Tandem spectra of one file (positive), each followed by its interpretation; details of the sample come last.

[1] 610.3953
161.1322 (42, C12H17+), 163.0389 (51, C9H7O3+), 255.2110 (240, C19H27+), 256.2151 (43), 273.2226 (45), 303.0869 (103, C16H15O6+), 435.2744 (162, C25H39O6+), 436.2786 (49), 545.3466 (41, C32H49O7+ loss of CH7NO2), 576.3899 (162), 577.3896 (44), 592.3853 (999, C33H54NO8+ loss of H2O), 593.3884 (365), 594.3950 (112), 610.3958 (330, C33H56NO9+ (precursor))
Result: Likely formula C33H55NO9 ([M+H]+, ion C33H56NO9+). Class: Steroids and steroid derivatives. RT 4.1 min.
Chance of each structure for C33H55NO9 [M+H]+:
- CC1C2C(CC3C4CCC5CC(OC6OC(CO)C(O)C(O)C6O)CCC5(C)C4CCC32C)OC12NCC(CO)CC2O (in silico): 18%
- other: 82%

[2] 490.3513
121.0644 (44, C8H9O+), 161.0964 (45, C11H13O+), 161.1326 (127, C12H17+), 165.0906 (58, C10H13O2+), 255.2112 (124, C19H27+), 273.2218 (445, C19H29O+), 274.2242 (101), 383.2946 (290, C26H39O2+), 384.2985 (77), 412.3220 (345, C27H42NO2+ loss of C2H6O3), 413.3253 (112), 430.3328 (999, C27H44NO3+ loss of C2H4O2), 431.3360 (385), 472.3429 (152, C29H46NO4+ loss of H2O), 473.3443 (56), 490.3533 (480, C29H48NO5+ (precursor))
Result: Likely formula C29H47NO5 ([M+H]+, ion C29H48NO5+). Class: Steroids and steroid derivatives. RT 4.2 min.
Chance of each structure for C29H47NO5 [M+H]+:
- CC(=O)OC1CC(CO)CNC12OC1CC3C4CCC5CC(O)CCC5(C)C4CCC3(C)C1C2C (in silico): 15%
- CC(=O)OC1CCC2(C)C(CCC3C2CCC2(C)C3CC3OC4(NCC(CO)CC4O)C(C)C32)C1 (in silico): 3%
- other: 82%

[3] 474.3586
131.0864 (60, C10H11+), 145.1011 (42, C11H13+), 149.0955 (223, C10H13O+), 161.1327 (187, C12H17+), 163.1113 (120, C11H15O+), 255.2107 (187, C19H27+), 256.2162 (51), 273.2221 (746, C19H29O+), 274.2253 (187), 385.3115 (271), 386.3145 (87), 396.3263 (118, C27H42NO+ loss of C2H6O3), 397.3215 (51), 414.3374 (999, C27H44NO2+ loss of C2H4O2), 415.3406 (341), 416.3464 (42), 456.3492 (134), 474.3591 (378, C29H48NO4+ (precursor))
Result: The ion is C29H48NO4+. Class: Steroids and steroid derivatives. RT 4.3 min.

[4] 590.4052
140.1069 (544, C8H14NO+), 141.1110 (69), 145.0502 (57, C6H9O4+), 147.1160 (95, C11H15+), 161.1328 (172, C12H17+), 255.2110 (999, C19H27+), 256.2146 (203), 273.2214 (186, C19H29O+), 435.2747 (583, C25H39O6+), 436.2787 (110), 570.3788 (153), 571.3808 (61), 572.3945 (99, C34H54NO6+ loss of H2O), 574.3735 (745, C33H52NO7+ loss of CH4), 575.3773 (202), 576.3872 (153, C33H54NO7+ loss of CH2), 588.3891 (265), 590.4057 (950, C34H56NO7+ (precursor))
Result: Ion formula probably C34H56NO7+. RT 4.3 min.

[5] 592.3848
140.1070 (484, C8H14NO+), 141.1102 (50), 147.1158 (99), 159.1167 (78, C12H15+), 161.1326 (238, C12H17+), 255.2112 (999, C19H27+), 256.2148 (446), 273.2229 (115), 435.2747 (545, C25H39O6+), 436.2796 (159), 546.3771 (49, C32H52NO6+ loss of CH2O2), 574.3751 (579, C33H52NO7+ loss of H2O), 575.3762 (243), 576.3882 (234), 577.3941 (53), 589.3582 (758), 590.3605 (268), 592.3876 (390, C33H54NO8+ (precursor))
Result: Likely formula C33H53NO8 ([M+H]+, ion C33H54NO8+). Class: Steroids and steroid derivatives. RT 4.5 min.
Chance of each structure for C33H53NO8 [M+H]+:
- CC1CNC2(OC3CC4C5CCC6CC(OC7OC(CO)C(O)C(O)C7O)CCC6(C)C5CCC4(C)C3C2C)C(=O)C1 (in silico): 11%
- CC1CN=C(C(C)C2CCC3C4CC(O)C5CC(OC6OC(CO)C(O)C(O)C6O)CCC5(C)C4CCC23C)CC1=O (in silico): 4%
- other: 85%

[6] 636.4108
149.0957 (126, C10H13O+), 161.1322 (62, C12H17+), 163.1114 (52, C11H15O+), 255.2107 (347, C19H27+), 256.2142 (70), 273.2202 (53, C19H29O+), 435.2744 (268, C25H39O6+), 436.2778 (80), 547.3629 (162, C32H51O7+ loss of C3H7NO2), 548.3653 (65), 558.3785 (58, C33H52NO6+ loss of C2H6O3), 576.3894 (999, C33H54NO7+ loss of C2H4O2), 577.3926 (403), 578.3955 (69), 618.3992 (95, C35H56NO8+ loss of H2O), 636.4100 (492, C35H58NO9+ (precursor))
Result: Likely formula C35H57NO9 ([M+H]+, ion C35H58NO9+). Class: Steroids and steroid derivatives. RT 4.5 min.
Chance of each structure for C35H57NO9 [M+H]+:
- CC(=O)OC1CC(C)CNC12OC1CC3C4CCC5CC(OC6OC(CO)C(O)C(O)C6O)CCC5(C)C4CCC3(C)C1C2C (in silico): 19%
- other: 81%

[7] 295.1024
69.0339 (203, C4H5O+), 71.0128 (86, C3H3O2+), 73.0284 (445, C3H5O2+), 81.0340 (46, C5H5O+), 85.0278 (644, C4H5O2+), 87.0434 (88, C4H7O2+), 97.0282 (999, C5H5O2+), 98.0327 (65), 103.0386 (66, C4H7O3+), 109.0288 (70, C6H5O2+), 115.0386 (962, C5H7O3+), 127.0389 (206, C6H7O3+), 133.0486 (416, C5H9O4+), 145.0478 (178), 163.0599 (40, C6H11O5+)
Result: The ion is C11H19O9+. RT 4.5 min.

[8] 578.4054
91.0389 (5, C3H7O3+), 114.0913 (17, C6H12NO+), 126.1274 (8, C8H16N+), 145.1008 (5, C11H13+), 147.1168 (13, C11H15+), 159.1165 (7, C12H15+), 161.1326 (33, C12H17+), 255.2110 (117, C19H27+), 256.2144 (23), 273.2224 (16), 435.2752 (35, C25H39O6+), 436.2782 (11), 560.3956 (77, C33H54NO6+ loss of H2O), 561.3977 (29), 562.3982 (5), 576.3887 (6), 578.4059 (999, C33H56NO7+ (precursor))
Result: The ion is C33H56NO7+. Class: Steroids and steroid derivatives. RT 4.6 min.

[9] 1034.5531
133.0492 (10, C5H9O4+), 144.1391 (8, C8H18NO+), 145.0499 (20, C6H9O4+), 163.0598 (27, C6H11O5+), 255.2051 (9), 273.2231 (21), 295.1064 (11), 397.3109 (19, C27H41O2+), 398.3404 (26, C27H44NO+), 399.3413 (9), 415.3210 (24, C27H43O3+), 416.3506 (48, C27H46NO2+), 417.3474 (26), 578.4122 (19), 579.4020 (10, C37H55O5+), 741.4390 (12, C39H65O13+), 1032.5343 (27), 1034.5547 (999, C50H84NO21+ (precursor))
Result: Tomatine, CC1CCC2(NC1)OC1CC3C4CCC5CC(OC6OC(CO)C(OC7OC(CO)C(O)C(OC8OCC(O)C(O)C8O)C7OC7OC(CO)C(O)C(O)C7O)C(O)C6O)CCC5(C)C4CCC3(C)C1C2C or a close isomer (C50H83NO21, [M+H]+). Class: Steroids and steroid derivatives. RT 4.6 min.
Chance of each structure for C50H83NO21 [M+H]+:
- Tomatine, CC1CCC2(NC1)OC1CC3C4CCC5CC(OC6OC(CO)C(OC7OC(CO)C(O)C(OC8OCC(O)C(O)C8O)C7OC7OC(CO)C(O)C(O)C7O)C(O)C6O)CCC5(C)C4CCC3(C)C1C2C: 40%
- CC1CCC2(NC1)OC1CC3C4CCC5CC(OC6OC(CO)C(OC7OC(CO)C(OC8OCC(O)C(O)C8O)C(O)C7OC7OC(CO)C(O)C(O)C7O)C(O)C6O)CCC5(C)C4CCC3(C)C1C2C: 19%
- other: 41%

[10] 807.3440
325.1178 (165, C18H17N2O4+), 337.1187 (212), 450.2026 (149, C25H28N3O5+), 460.1893 (185), 490.1970 (521, C27H28N3O6+), 491.2066 (194), 492.2108 (202, C24H32N2O9+•), 522.2236 (391, C28H32N3O7+), 523.2290 (196, C25H35N2O10+), 613.2659 (999), 614.2723 (395), 645.2945 (330, C40H41N2O6+), 646.2920 (155, C39H40N3O6+), 652.2510 (271, C33H38N3O11+), 653.2587 (161, C35H41O12+), 684.2782 (161), 775.3179 (268, C40H47N4O12+ loss of CH4O), 776.3197 (183)
Result: Likely formula C41H50N4O13 ([M+H]+, ion C41H51N4O13+). Class: Tetrapyrroles and derivatives. RT 4.8 min.
Chance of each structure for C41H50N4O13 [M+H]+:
- C=CC1=C(C)C(Cc2[nH]c(C3c4[nH]c(Cc5[nH]c(C=O)c(C)c5CCOC5OC(CO)C(O)C(O)C5O)c(C)c4C(=O)C3C(=O)OC)c(CCC(=O)O)c2C)NC1=O: 50%
- other: 50%

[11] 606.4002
105.0706 (57, C8H9+), 127.0365 (52), 140.1067 (693, C8H14NO+), 141.1102 (65), 145.0507 (54), 147.1173 (72, C11H15+), 161.1315 (152, C12H17+), 163.0419 (55), 255.2116 (999, C19H27+), 256.2131 (216), 273.2221 (143, C19H29O+), 274.2250 (58), 435.2735 (530, C25H39O6+), 436.2807 (132, C25H40O6+•), 574.2816 (41), 574.3739 (864, C33H52NO7+ loss of CH4O), 575.3765 (300), 576.3865 (45)
Result: Likely formula C34H55NO8 ([M+H]+, ion C34H56NO8+). Class: Steroids and steroid derivatives. RT 4.8 min.

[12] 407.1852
165.0179 (999, C8H5O4+), 166.0212 (104), 179.0347 (165, C9H7O4+), 183.0294 (183, C8H7O5+), 191.0346 (57, C10H7O4+), 193.0489 (132, C10H9O4+), 203.0361 (61), 205.0510 (124), 207.0663 (378), 219.0665 (390), 220.0663 (65), 231.0661 (238), 245.0822 (63), 285.0761 (148, C16H13O5+), 286.0799 (75), 287.1287 (359, C17H19O4+), 288.1295 (71), 407.1874 (86, C25H27O5+ (precursor))
Result: The ion is C25H27O5+. RT 7.1 min.

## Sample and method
Source given for the study: food metagenome
Acquired on: maXis
Study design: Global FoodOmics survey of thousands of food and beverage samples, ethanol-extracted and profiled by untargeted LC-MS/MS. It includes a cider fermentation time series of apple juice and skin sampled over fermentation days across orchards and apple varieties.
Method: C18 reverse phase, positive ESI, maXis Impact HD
Material: food
Extract: ethanol-water
Study: GFOP - Food - Plate1-26;28
Repository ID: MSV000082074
